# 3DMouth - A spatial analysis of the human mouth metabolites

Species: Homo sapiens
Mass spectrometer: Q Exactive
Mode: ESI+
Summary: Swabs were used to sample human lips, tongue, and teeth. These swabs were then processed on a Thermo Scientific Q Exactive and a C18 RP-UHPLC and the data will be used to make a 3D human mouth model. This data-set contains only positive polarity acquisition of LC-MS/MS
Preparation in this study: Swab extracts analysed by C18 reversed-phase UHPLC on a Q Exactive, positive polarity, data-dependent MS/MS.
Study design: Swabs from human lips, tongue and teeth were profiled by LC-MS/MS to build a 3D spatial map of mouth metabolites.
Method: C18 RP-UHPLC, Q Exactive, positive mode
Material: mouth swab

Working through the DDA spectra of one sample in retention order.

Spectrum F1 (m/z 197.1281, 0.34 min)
84.960	4
100.076	15	C5H10NO+ (loss of C5H7NO)
101.081	1
102.971	1
114.091	7	C6H12NO+ (loss of C4H5NO)
115.100	4
123.092	1	C7H11N2+ (loss of C3H6O2)
137.107	1	C8H13N2+ (loss of C2H4O2)
169.099	1
172.952	2
179.082	1
190.964	1
197.128	100	C10H17N2O2+ precursor
-> Composition C10H17N2O2+; not identified further.

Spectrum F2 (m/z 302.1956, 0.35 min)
81.071	4	C6H9+
84.082	3	C5H10N+
84.961	14
102.092	66	C5H12NO+
102.972	4
103.096	5
123.117	20	C9H15+
132.104	7	C6H14NO2+
136.063	4
145.051	9	C6H9O4+
162.076	13	C6H12NO4+
172.954	4
202.107	42	C9H16NO4+
203.115	5
204.936	4
256.885	4
302.196	100	C15H28NO5+ precursor
-> Likely formula C15H27NO5 ([M+H]+, ion C15H28NO5+).
Ranked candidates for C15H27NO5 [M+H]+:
  CC1(C)CC(O)CC(C)(C)N1CCOC(=O)CCC(=O)O, p=30%
  CC1(C)CC(OC(=O)CCC(=O)O)CC(C)(C)N1CCO, p=30%
  none of these, p=40%

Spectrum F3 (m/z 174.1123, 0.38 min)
84.960	2
100.076	17	C5H10NO+ (loss of C3H6O2)
100.991	1
101.079	1
102.092	1	C5H12NO+ (loss of C3H4O2)
113.964	3
114.091	12	C6H12NO+ (loss of C2H4O2)
115.100	5
119.002	1
123.945	1
128.951	1
131.974	2
146.081	2	C6H12NO3+ (loss of C2H4)
146.961	1
151.937	1
159.076	1
165.007	1
174.112	100	C8H16NO3+ precursor
-> Composition C8H16NO3+; not identified further.

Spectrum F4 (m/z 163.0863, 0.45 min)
84.960	4
119.061	13	C7H7N2+ (loss of C2H4O)
121.076	16	C7H9N2+ (loss of C2H2O)
122.084	9
123.092	4
128.951	10
146.962	10
147.055	84	C8H7N2O+ (loss of CH4)
163.086	100	C9H11N2O+ precursor
-> Composition C9H11N2O+; not identified further.

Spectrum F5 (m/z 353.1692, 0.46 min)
188.079	100	C8H11N3NaO+
189.066	13
189.085	11
-> Likely formula C8H11N3O ([2M+Na]+, ion C16H22N6NaO2+). Another ion of the same compound would help confirm this.

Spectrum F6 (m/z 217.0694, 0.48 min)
83.050	3	C5H7O+
89.061	2
101.060	2	C5H9O2+
111.044	8	C6H7O2+
114.093	3
127.077	1
129.055	4
146.963	1
155.070	18
156.074	2
173.081	14	C7H10N4Na+ (loss of CO2)
174.066	1
174.087	2
174.115	2
193.893	1
194.946	2
199.098	1
200.043	10	C8H7N3NaO2+ (loss of NH3)
201.049	1
217.070	100	C8H10N4NaO2+ precursor
-> Composition C8H10N4NaO2+; not identified further. Another ion of the same compound would help confirm this.

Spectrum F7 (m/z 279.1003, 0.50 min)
84.045	32	C4H6NO+
84.960	15
102.056	10	C4H8NO2+
104.053	64	C4H10NS+
130.052	18	C5H8NO3+
133.032	59	C5H9O2S+
134.036	4
149.023	25	C8H5O3+
150.058	100	C5H12NO2S+
151.063	9
168.068	9	C5H14NO3S+
200.918	13
216.072	10
218.933	11
219.078	6	C8H15N2O3S+ (loss of C2H4O2)
228.916	10
246.925	6
256.912	12
262.017	9
262.079	9
279.100	14	C10H19N2O5S+ precursor
-> Likely formula C10H18N2O5S ([M+H]+, ion C10H19N2O5S+).
Ranked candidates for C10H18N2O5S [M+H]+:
  gamma-Glutamylmethionine, CSCCC(NC(=O)CCC(N)C(=O)O)C(=O)O, p=11%
  none of these, p=89%

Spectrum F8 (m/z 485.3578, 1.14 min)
102.092	73	C5H12NO+
113.014	3
123.118	5	C9H15+
179.202	3
184.172	49
201.103	3	C12H13N2O+
202.110	12	C9H16NO4+
302.202	7
385.272	12
485.358	100	C26H49N2O6+ precursor
-> Likely formula C26H48N2O6 ([M+H]+, ion C26H49N2O6+). Class: Piperidines.
Ranked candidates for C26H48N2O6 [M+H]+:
  CC1(C)CC(OC(=O)CCC(=O)OC2CC(C)(C)N(CCO)C(C)(C)C2)CC(C)(C)N1CCO, p=49%
  CCON1C(C)(C)CC(OC(=O)CCC(=O)OC2CC(C)(C)N(OCC)C(C)(C)C2)CC1(C)C, p=5%
  none of these, p=46%

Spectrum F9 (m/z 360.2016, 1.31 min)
102.092	100	C5H12NO+
103.096	4
123.117	25	C9H15+
140.069	5	C7H10NO2+
360.201	61	C17H30NO7+ precursor
-> Likely formula C17H29NO7 ([M+H]+, ion C17H30NO7+).
Ranked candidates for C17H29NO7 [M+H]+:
  CC1(C)CC(OC(=O)CC(CC(=O)O)C(=O)O)CC(C)(C)N1CCO (in silico), p=13%
  none of these, p=87%

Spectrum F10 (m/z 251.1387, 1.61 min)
84.961	10
89.061	5
101.061	6	C5H9O2+
103.077	13	C5H11O2+
117.999	4
123.093	86	C7H11N2+
124.096	5
125.109	11	C7H13N2+
133.087	4
136.009	4
149.071	53	C8H9N2O+
179.082	22	C9H11N2O2+ (loss of C4H8O)
187.125	5	C12H15N2+ (loss of CH2O2 + H2O)
189.141	12	C12H17N2+ (loss of CH2O3)
191.084	4	C10H11N2O2+ (loss of C3H8O)
197.119	5	C11H17O3+ (loss of C2H2N2)
200.921	18
205.134	48	C12H17N2O+ (loss of CH2O2)
206.139	6
207.116	14
215.118	100	C13H15N2O+ (loss of 2 H2O)
216.125	16
218.933	21
228.917	29
233.128	55	C13H17N2O2+ (loss of H2O)
234.134	4
246.928	19
251.142	6	C13H19N2O3+ precursor
-> Likely formula C13H18N2O3 ([M+H]+, ion C13H19N2O3+).

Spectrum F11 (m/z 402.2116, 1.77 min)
123.118	21	C9H15+
145.051	18	C6H9O4+
149.072	5
167.120	12
202.107	100	C9H16NO4+
203.114	13
402.211	59	C19H32NO8+ precursor
-> Likely formula C19H31NO8 ([M+H]+, ion C19H32NO8+).
Ranked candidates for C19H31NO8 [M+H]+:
  CC1(C)CC(OC(=O)CCC(=O)O)CC(C)(C)N1CCOC(=O)CCC(=O)O (in silico), p=22%
  none of these, p=78%

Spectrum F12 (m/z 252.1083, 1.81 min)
89.061	29	C4H9O2+
103.076	42	C5H11O2+
133.088	17
147.103	7
149.073	21	C8H9N2O+
166.100	8
173.081	8	C9H9N4+ (loss of CH5NO3)
175.050	14	C9H7N2O2+ (loss of CH7N3O)
175.089	5
192.077	100	C9H10N3O2+ (loss of CH4N2O)
193.082	12
193.100	11
209.103	12	C9H13N4O2+ (loss of HNCO)
217.111	5
218.056	24
235.082	50	C10H11N4O3+ (loss of NH3)
236.087	4
236.105	9
252.110	14	C10H14N5O3+ precursor
-> Likely formula C10H13N5O3 ([M+H]+, ion C10H14N5O3+).
